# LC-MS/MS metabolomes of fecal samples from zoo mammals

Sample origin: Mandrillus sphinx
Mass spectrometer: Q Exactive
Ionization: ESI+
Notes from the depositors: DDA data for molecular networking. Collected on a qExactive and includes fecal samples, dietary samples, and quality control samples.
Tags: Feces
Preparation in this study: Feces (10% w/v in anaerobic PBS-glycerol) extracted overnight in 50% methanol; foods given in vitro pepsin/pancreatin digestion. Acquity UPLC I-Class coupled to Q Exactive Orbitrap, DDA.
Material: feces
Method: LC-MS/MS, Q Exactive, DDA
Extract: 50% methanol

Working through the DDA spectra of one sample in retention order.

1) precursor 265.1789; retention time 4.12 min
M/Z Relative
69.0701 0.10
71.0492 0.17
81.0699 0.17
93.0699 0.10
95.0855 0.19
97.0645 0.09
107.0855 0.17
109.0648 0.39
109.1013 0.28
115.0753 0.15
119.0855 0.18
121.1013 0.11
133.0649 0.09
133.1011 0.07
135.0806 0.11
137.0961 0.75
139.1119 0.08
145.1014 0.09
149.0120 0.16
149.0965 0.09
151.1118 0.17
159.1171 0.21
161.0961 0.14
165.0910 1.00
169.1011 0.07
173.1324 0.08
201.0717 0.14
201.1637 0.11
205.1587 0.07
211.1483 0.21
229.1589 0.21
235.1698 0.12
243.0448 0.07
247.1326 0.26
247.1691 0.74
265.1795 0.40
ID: Ion formula C16H25O3+; adduct and structure open. Estimated probability 0.98.
Peak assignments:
265.1795 precursor
247.1691 C16H23O2+ loss of H2O
235.1698 C15H23O2+ loss of CH2O
229.1589 C16H21O+ loss of 2 H2O
211.1483 C16H19+ loss of 3 H2O
205.1587 C14H21O+ loss of C2H4O2
201.1637 C15H21+ loss of CH2O2 + H2O
173.1324 C13H17+ loss of C3H8O3
169.1011 C13H13+ loss of C3H12O3
165.0910 C10H13O2+
161.0961 C11H13O+
159.1171 C12H15+
151.1118 C10H15O+
149.0965 C10H13O+
145.1014 C11H13+
139.1119 C9H15O+
137.0961 C9H13O+
135.0806 C9H11O+
133.1011 C10H13+
133.0649 C9H9O+
121.1013 C9H13+
119.0855 C9H11+
115.0753 C6H11O2+
109.1013 C8H13+
109.0648 C7H9O+
107.0855 C8H11+
97.0645 C6H9O+
95.0855 C7H11+
93.0699 C7H9+
81.0699 C6H9+
71.0492 C4H7O+
69.0701 C5H9+

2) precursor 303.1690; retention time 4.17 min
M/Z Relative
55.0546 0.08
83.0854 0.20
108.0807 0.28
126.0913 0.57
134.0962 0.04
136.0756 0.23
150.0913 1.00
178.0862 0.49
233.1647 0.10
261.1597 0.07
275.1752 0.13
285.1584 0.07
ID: Ion formula C17H23N2O3+; adduct and structure open. Estimated probability 0.99.
Peak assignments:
275.1752 C16H23N2O2+ loss of CO
261.1597 C15H21N2O2+ loss of C2H2O
233.1647 C14H21N2O+ loss of C3H2O2
178.0862 C10H12NO2+
150.0913 C9H12NO+
136.0756 C8H10NO+
134.0962 C9H12N+
126.0913 C7H12NO+
108.0807 C7H10N+
83.0854 C6H11+
55.0546 C4H7+

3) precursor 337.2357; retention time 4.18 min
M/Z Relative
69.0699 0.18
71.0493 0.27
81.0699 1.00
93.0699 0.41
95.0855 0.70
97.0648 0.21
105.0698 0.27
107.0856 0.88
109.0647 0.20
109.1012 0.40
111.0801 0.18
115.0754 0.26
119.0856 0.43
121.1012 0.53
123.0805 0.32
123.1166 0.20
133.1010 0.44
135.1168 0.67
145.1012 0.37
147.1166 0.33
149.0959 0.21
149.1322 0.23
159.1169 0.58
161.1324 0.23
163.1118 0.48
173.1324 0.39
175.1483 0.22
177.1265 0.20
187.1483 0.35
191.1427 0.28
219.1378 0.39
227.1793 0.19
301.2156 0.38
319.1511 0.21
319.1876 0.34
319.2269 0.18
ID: Ion formula C20H33O4+; adduct and structure open. Estimated probability 1.00.
Peak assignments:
319.2269 C20H31O3+ loss of H2O
301.2156 C20H29O2+ loss of 2 H2O
227.1793 C17H23+
219.1378 C14H19O2+
191.1427 C13H19O+
187.1483 C14H19+
177.1265 C12H17O+
175.1483 C13H19+
173.1324 C13H17+
163.1118 C11H15O+
161.1324 C12H17+
159.1169 C12H15+
149.1322 C11H17+
149.0959 C10H13O+
147.1166 C11H15+
145.1012 C11H13+
135.1168 C10H15+
133.1010 C10H13+
123.1166 C9H15+
123.0805 C8H11O+
121.1012 C9H13+
119.0856 C9H11+
115.0754 C6H11O2+
111.0801 C7H11O+
109.1012 C8H13+
109.0647 C7H9O+
107.0856 C8H11+
105.0698 C8H9+
97.0648 C6H9O+
95.0855 C7H11+
93.0699 C7H9+
81.0699 C6H9+
71.0493 C4H7O+
69.0699 C5H9+

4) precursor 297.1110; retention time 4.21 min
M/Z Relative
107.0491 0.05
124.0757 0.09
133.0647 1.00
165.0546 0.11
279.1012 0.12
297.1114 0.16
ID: Level 3: related to the [M+H-H2O]+ ion of Enterolactone, O=C1OCC(Cc2cccc(O)c2)C1Cc1cccc(O)c1, with +O (+15.9949 Da). That gives C18H17O4+. Most simply an extra oxygen (hydroxylated or oxidized form), position undetermined. The formula is firmer than the structure.
Peak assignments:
297.1114 precursor
279.1012 C18H15O3+ loss of H2O
165.0546 C9H9O3+
133.0647 C9H9O+
107.0491 C7H7O+

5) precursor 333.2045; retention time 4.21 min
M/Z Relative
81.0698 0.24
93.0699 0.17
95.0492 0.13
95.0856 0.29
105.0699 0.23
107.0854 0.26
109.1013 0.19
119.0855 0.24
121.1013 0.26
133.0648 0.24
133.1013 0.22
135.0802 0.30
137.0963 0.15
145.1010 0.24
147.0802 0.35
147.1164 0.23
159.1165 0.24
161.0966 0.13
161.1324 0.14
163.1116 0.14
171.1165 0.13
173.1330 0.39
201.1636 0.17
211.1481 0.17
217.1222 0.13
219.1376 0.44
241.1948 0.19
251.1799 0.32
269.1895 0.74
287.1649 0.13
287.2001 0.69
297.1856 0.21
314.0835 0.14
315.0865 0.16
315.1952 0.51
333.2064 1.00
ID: Ion formula C20H29O4+; adduct and structure open. Estimated probability 1.00.
Peak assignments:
333.2064 precursor
315.1952 C20H27O3+ loss of H2O
297.1856 C20H25O2+ loss of 2 H2O
287.2001 C19H27O2+ loss of CH2O2
287.1649 C18H23O3+ loss of C2H6O
269.1895 C19H25O+ loss of CH2O2 + H2O
251.1799 C19H23+ loss of CH6O4
241.1948 C18H25+ loss of C2H4O4
219.1376 C14H19O2+
217.1222 C14H17O2+
211.1481 C16H19+
201.1636 C15H21+
173.1330 C13H17+
171.1165 C13H15+
163.1116 C11H15O+
161.1324 C12H17+
161.0966 C11H13O+
159.1165 C12H15+
147.1164 C11H15+
147.0802 C10H11O+
145.1010 C11H13+
137.0963 C9H13O+
135.0802 C9H11O+
133.1013 C10H13+
133.0648 C9H9O+
121.1013 C9H13+
119.0855 C9H11+
109.1013 C8H13+
107.0854 C8H11+
105.0699 C8H9+
95.0856 C7H11+
95.0492 C6H7O+
93.0699 C7H9+
81.0698 C6H9+

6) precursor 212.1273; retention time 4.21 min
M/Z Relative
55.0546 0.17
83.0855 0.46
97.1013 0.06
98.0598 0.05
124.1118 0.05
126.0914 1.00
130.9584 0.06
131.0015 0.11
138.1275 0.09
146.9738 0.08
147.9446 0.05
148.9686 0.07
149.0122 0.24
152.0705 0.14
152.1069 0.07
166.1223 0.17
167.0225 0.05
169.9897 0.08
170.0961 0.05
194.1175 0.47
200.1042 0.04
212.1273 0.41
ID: Ion formula C11H18NO3+; adduct and structure open. Estimated probability 0.99.
Peak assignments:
212.1273 precursor
194.1175 C11H16NO2+ loss of H2O
166.1223 C10H16NO+ loss of CH2O2
152.1069 C9H14NO+ loss of C2H4O2
152.0705 C8H10NO2+ loss of C3H8O
138.1275 C9H16N+ loss of C2H2O3
126.0914 C7H12NO+ loss of C4H6O2
124.1118 C8H14N+ loss of C3H4O3
98.0598 C5H8NO+
97.1013 C7H13+
83.0855 C6H11+
55.0546 C4H7+

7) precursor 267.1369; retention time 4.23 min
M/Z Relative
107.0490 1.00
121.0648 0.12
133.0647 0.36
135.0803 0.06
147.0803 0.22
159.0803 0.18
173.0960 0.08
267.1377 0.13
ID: Ion formula C18H19O2+; adduct and structure open. Estimated probability 1.00.
Peak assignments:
267.1377 precursor
173.0960 C12H13O+ loss of C6H6O
159.0803 C11H11O+
147.0803 C10H11O+
135.0803 C9H11O+
133.0647 C9H9O+
121.0648 C8H9O+
107.0490 C7H7O+

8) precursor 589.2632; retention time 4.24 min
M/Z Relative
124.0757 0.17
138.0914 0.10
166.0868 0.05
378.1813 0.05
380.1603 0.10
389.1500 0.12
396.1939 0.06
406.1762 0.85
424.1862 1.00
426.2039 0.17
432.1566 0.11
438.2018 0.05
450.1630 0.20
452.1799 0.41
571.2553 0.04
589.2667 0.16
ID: Likely formula C32H36N4O7 ([M+H]+, ion C32H37N4O7+). Estimated probability 0.92.
Peak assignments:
589.2667 precursor
571.2553 C32H35N4O6+ loss of H2O
452.1799 C24H26N3O6+
438.2018 C24H28N3O5+
424.1862 C23H26N3O5+
406.1762 C23H24N3O4+
389.1500 C23H21N2O4+
380.1603 C21H22N3O4+
378.1813 C22H24N3O3+
166.0868 C9H12NO2+
138.0914 C8H12NO+
124.0757 C7H10NO+

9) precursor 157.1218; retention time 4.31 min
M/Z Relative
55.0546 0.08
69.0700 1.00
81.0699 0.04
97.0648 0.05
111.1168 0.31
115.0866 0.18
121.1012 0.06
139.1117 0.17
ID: Ion formula C9H17O2+; adduct and structure open. Likely class: Lactones. Estimated probability 1.00.
Peak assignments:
139.1117 C9H15O+ loss of H2O
121.1012 C9H13+ loss of 2 H2O
111.1168 C8H15+ loss of CH2O2
97.0648 C6H9O+ loss of C3H8O
81.0699 C6H9+ loss of C3H8O2
69.0700 C5H9+ loss of C4H8O2
55.0546 C4H7+

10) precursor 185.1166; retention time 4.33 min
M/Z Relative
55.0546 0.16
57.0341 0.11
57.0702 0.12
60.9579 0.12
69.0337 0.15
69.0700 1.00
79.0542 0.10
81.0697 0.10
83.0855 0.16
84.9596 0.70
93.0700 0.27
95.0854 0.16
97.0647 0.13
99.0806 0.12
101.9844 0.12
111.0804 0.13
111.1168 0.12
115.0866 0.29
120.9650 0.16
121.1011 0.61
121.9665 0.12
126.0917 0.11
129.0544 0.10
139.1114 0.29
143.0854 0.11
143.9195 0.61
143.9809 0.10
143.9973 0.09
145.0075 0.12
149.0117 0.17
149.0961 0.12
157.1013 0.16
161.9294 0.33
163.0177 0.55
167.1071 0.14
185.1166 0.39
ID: Ion formula C10H17O3+; adduct and structure open. Estimated probability 0.98.
Peak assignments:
185.1166 precursor
167.1071 C10H15O2+ loss of H2O
149.0961 C10H13O+ loss of 2 H2O
139.1114 C9H15O+ loss of CH2O2
129.0544 C6H9O3+ loss of C4H8
121.1011 C9H13+ loss of CH2O2 + H2O
111.1168 C8H15+ loss of C2H2O3
111.0804 C7H11O+ loss of C3H6O2
99.0806 C6H11O+ loss of C4H6O2
97.0647 C6H9O+ loss of C4H8O2
95.0854 C7H11+ loss of C3H6O3
93.0700 C7H9+ loss of C3H8O3
83.0855 C6H11+
81.0697 C6H9+
79.0542 C6H7+
69.0700 C5H9+
69.0337 C4H5O+
57.0702 C4H9+
57.0341 C3H5O+
55.0546 C4H7+

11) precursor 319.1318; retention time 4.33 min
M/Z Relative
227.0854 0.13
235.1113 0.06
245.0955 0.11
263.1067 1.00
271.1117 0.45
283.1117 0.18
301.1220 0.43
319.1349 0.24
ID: Ion formula C21H19O3+; adduct and structure open. Estimated probability 0.98.
Peak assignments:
319.1349 precursor
301.1220 C21H17O2+ loss of H2O
283.1117 C21H15O+ loss of 2 H2O
271.1117 C20H15O+ loss of CH4O2
263.1067 C18H15O2+ loss of C3H4O
245.0955 C18H13O+ loss of C3H6O2
235.1113 C17H15O+ loss of C4H4O2
227.0854 C18H11+ loss of C3H8O3

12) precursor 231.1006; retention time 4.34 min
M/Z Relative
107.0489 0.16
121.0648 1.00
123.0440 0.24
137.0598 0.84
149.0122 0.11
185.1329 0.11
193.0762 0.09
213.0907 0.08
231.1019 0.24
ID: Ion formula C14H15O3+; adduct and structure open. Likely class: Stilbenes. Estimated probability 1.00.
Peak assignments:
231.1019 precursor
213.0907 C14H13O2+ loss of H2O
137.0598 C8H9O2+ loss of C6H6O
123.0440 C7H7O2+
121.0648 C8H9O+
107.0489 C7H7O+

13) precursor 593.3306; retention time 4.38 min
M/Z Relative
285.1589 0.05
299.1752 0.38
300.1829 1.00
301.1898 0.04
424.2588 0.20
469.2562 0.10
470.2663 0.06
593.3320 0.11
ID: Likely formula C33H44N4O6 ([M+H]+, ion C33H45N4O6+). Likely class: Tetrapyrroles and derivatives. Estimated probability 0.97.
Peak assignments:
593.3320 precursor
424.2588 C25H34N3O3+
301.1898 C18H25N2O2+
300.1829 C18H24N2O2+•
299.1752 C18H23N2O2+
285.1589 C17H21N2O2+
Possible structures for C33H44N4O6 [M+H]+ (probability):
Urobilinogen, CCC1=C(C)C(Cc2[nH]c(Cc3[nH]c(CC4NC(=O)C(C)=C4CC)c(C)c3CCC(=O)O)c(CCC(=O)O)c2C)NC1=O (49%)
CCC=C(C)C(Cc1[nH]c(C=C2N=C(CC3NC(=O)C(C)=C3CC)C(C)=C2CCC(=O)O)c(CCC(=O)O)c1C)NC=O (4%)
not listed (47%)

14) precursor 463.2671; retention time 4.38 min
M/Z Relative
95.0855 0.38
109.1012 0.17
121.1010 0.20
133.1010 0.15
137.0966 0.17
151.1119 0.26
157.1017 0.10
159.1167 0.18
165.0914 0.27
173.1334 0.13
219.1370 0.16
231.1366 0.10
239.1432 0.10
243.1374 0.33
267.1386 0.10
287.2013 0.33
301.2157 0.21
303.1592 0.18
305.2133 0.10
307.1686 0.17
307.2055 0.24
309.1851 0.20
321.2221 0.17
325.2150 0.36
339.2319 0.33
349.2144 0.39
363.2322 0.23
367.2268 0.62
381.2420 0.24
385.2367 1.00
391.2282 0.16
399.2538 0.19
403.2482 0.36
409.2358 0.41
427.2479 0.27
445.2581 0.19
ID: Ion formula C26H39O7+; adduct and structure open. Estimated probability 0.96.
Peak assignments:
445.2581 C26H37O6+ loss of H2O
427.2479 C26H35O5+ loss of 2 H2O
409.2358 C26H33O4+ loss of 3 H2O
403.2482 C24H35O5+ loss of C2H4O2
399.2538 C25H35O4+ loss of CH2O2 + H2O
385.2367 C24H33O4+ loss of C2H6O3
381.2420 C25H33O3+ loss of CH6O4
367.2268 C24H31O3+ loss of C2H8O4
363.2322 C25H31O2+
339.2319 C23H31O2+
325.2150 C22H29O2+
321.2221 C23H29O+
303.1592 C18H23O4+
301.2157 C20H29O2+
287.2013 C19H27O2+
243.1374 C16H19O2+
239.1432 C17H19O+
219.1370 C14H19O2+
173.1334 C13H17+
165.0914 C10H13O2+
159.1167 C12H15+
157.1017 C12H13+
151.1119 C10H15O+
137.0966 C9H13O+
133.1010 C10H13+
121.1010 C9H13+
109.1012 C8H13+
95.0855 C7H11+

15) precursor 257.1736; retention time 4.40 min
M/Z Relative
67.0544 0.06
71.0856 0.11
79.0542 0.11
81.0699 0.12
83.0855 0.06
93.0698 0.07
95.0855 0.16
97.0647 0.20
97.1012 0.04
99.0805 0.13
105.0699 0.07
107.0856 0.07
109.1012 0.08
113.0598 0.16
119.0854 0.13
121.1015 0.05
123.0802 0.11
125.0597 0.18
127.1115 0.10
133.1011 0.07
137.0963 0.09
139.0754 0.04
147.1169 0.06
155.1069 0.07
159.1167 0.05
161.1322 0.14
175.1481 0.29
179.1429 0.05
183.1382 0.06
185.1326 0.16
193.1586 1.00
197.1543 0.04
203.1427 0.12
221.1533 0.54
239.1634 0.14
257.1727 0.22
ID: Likely formula C14H24O4 ([M+H]+, ion C14H25O4+). Estimated probability 0.92.
Peak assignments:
257.1727 precursor
239.1634 C14H23O3+ loss of H2O
221.1533 C14H21O2+ loss of 2 H2O
203.1427 C14H19O+ loss of 3 H2O
197.1543 C12H21O2+ loss of C2H4O2
193.1586 C13H21O+ loss of CH2O2 + H2O
185.1326 C14H17+ loss of H8O4
183.1382 C11H19O2+ loss of C3H6O2
179.1429 C12H19O+ loss of C2H6O3
175.1481 C13H19+ loss of CH6O4
161.1322 C12H17+ loss of C2H8O4
159.1167 C12H15+ loss of C2H10O4
155.1069 C9H15O2+
147.1169 C11H15+
139.0754 C8H11O2+
137.0963 C9H13O+
133.1011 C10H13+
127.1115 C8H15O+
125.0597 C7H9O2+
123.0802 C8H11O+
121.1015 C9H13+
119.0854 C9H11+
113.0598 C6H9O2+
109.1012 C8H13+
107.0856 C8H11+
105.0699 C8H9+
99.0805 C6H11O+
97.1012 C7H13+
97.0647 C6H9O+
95.0855 C7H11+
93.0698 C7H9+
83.0855 C6H11+
81.0699 C6H9+
79.0542 C6H7+
71.0856 C5H11+
67.0544 C5H7+

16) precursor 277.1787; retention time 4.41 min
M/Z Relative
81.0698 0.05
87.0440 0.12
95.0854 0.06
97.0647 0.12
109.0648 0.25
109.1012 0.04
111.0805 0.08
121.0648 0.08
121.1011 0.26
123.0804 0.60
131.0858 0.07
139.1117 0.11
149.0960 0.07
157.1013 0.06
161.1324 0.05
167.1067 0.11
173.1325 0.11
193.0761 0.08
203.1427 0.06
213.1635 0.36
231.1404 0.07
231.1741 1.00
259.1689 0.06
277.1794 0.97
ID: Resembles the [M+H]+ spectrum of 1,2-Dihydro-alpha-santonin (CC1=C2C3OC(=O)C(C)C3CCC2(C)CCC1=O, m/z 249.1485); the precursor differs by +C2H4. So [M+H]+ of C17H24O3. The scaffold is a hypothesis.
Peak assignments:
277.1794 precursor
259.1689 C17H23O2+ loss of H2O
231.1741 C16H23O+ loss of CH2O2
213.1635 C16H21+ loss of CH2O2 + H2O
203.1427 C14H19O+ loss of C3H6O2
173.1325 C13H17+
161.1324 C12H17+
157.1013 C12H13+
149.0960 C10H13O+
139.1117 C9H15O+
131.0858 C10H11+
123.0804 C8H11O+
121.1011 C9H13+
121.0648 C8H9O+
111.0805 C7H11O+
109.1012 C8H13+
109.0648 C7H9O+
97.0647 C6H9O+
95.0854 C7H11+
81.0698 C6H9+

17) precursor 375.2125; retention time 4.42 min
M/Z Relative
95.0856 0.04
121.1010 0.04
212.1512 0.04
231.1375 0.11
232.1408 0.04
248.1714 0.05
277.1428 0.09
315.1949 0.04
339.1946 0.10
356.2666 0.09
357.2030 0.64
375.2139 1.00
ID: Likely formula C20H32O5 ([M+Na]+, ion C20H32NaO5+). Estimated probability 0.94.
Peak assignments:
375.2139 precursor
357.2030 C20H30NaO4+ loss of H2O
315.1949 C20H27O3+ loss of H5NaO2
277.1428 C16H21O4+ loss of C4H11NaO
231.1375 C15H19O2+
121.1010 C9H13+
95.0856 C7H11+
Possible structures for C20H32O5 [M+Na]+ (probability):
PGI2, CCCCCC(O)C=CC1C(O)CC2OC(=CCCCC(=O)O)CC21 (21%)
15-keto Prostaglandin E1, CCCCCC(=O)C=CC1C(O)CC(=O)C1CCCCCCC(=O)O (21%)
Prostaglandin H2, CCCCCC(O)C=CC1C2CC(OO2)C1CC=CCCCC(=O)O (4%)
not listed (54%)

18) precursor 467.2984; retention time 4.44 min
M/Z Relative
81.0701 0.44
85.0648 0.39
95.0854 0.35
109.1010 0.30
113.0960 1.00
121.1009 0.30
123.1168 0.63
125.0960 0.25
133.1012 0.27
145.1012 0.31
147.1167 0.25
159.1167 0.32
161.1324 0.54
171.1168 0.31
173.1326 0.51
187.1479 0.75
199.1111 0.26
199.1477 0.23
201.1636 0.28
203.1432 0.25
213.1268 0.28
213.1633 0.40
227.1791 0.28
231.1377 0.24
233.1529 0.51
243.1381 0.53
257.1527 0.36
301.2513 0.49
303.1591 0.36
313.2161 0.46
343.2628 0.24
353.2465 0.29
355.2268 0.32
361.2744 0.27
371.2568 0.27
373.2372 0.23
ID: Ion formula C26H43O7+; adduct and structure open. Estimated probability 0.92.
Peak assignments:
373.2372 C23H33O4+ loss of C3H10O3
371.2568 C24H35O3+ loss of C2H8O4
361.2744 C23H37O3+
355.2268 C23H31O3+
353.2465 C24H33O2+
343.2628 C23H35O2+
301.2513 C21H33O+
243.1381 C16H19O2+
233.1529 C15H21O2+
231.1377 C15H19O2+
227.1791 C17H23+
213.1633 C16H21+
213.1268 C15H17O+
203.1432 C14H19O+
201.1636 C15H21+
199.1477 C15H19+
199.1111 C14H15O+
187.1479 C14H19+
173.1326 C13H17+
171.1168 C13H15+
161.1324 C12H17+
159.1167 C12H15+
147.1167 C11H15+
145.1012 C11H13+
133.1012 C10H13+
125.0960 C8H13O+
123.1168 C9H15+
121.1009 C9H13+
113.0960 C7H13O+
109.1010 C8H13+
95.0854 C7H11+
85.0648 C5H9O+
81.0701 C6H9+
